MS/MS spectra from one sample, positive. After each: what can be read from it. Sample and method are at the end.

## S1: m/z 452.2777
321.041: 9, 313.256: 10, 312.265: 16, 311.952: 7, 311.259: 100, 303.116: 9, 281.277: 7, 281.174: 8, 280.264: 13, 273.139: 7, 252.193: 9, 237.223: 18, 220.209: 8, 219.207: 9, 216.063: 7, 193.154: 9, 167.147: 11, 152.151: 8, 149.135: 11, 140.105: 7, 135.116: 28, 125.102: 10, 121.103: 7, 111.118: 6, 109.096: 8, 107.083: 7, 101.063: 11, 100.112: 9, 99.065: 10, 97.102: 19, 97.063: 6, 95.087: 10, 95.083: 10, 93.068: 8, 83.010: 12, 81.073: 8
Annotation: Fragments are those of a lysophosphatidylethanolamine. Mass fits LPE 16:1, C21H42NO7P, as [M+H]+. Elutes at 6.2 min.
Fragment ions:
- 95.087 C7H11+
- 97.102 C7H13+
- 100.112 C6H14N+
- 111.118 C8H15+
- 135.116 C10H15+
- 216.063 C5H15NO6P+
- 237.223 C16H29O+
- 280.264 C18H34NO+
- 311.259 C19H35O3+

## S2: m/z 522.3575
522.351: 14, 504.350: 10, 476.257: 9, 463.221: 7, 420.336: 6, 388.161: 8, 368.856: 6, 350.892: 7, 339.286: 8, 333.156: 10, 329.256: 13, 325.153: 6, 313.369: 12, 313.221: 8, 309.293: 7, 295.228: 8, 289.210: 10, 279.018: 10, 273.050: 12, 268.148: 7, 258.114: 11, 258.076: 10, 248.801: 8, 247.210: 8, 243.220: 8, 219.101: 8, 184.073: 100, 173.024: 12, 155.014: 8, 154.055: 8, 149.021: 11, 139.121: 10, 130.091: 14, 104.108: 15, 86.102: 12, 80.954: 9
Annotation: [M+H]+ of LPC 18:1, C26H52NO7P (rule-based lipid annotation). Double-bond position and branching are not determined. Elutes at 6.9 min.
Fragment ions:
- 104.108 C5H14NO+
- 184.073 C5H15NO4P+
- 219.101 C13H15O3+
- 295.228 C18H31O3+
- 522.351 C26H53NO7P+ precursor

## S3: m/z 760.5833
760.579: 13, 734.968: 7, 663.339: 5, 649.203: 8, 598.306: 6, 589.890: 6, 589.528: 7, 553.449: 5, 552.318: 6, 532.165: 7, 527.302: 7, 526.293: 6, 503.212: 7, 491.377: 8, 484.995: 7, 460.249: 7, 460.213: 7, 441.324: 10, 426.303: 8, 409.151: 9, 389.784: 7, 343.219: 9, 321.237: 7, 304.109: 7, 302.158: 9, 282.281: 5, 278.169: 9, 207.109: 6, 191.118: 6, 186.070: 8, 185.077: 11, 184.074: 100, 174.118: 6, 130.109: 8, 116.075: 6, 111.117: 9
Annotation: Level 3: PC 34:1 | C42H82NO8P | [M+H]+. Only the total of carbons and double bonds is known. Elutes at 7.2 min.
Fragment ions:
- 111.117 C8H15+
- 184.074 C5H15NO4P+
- 282.281 C18H36NO+
- 304.109 C16H19NO3P+
- 760.579 C42H83NO8P+ precursor

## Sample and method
Study organism: Homo sapiens
MS platform: maXis
Preparation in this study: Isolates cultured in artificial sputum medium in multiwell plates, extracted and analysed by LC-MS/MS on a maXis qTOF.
Material: culture
Medium: artificial sputum medium
Title: CF Strains ASM Media
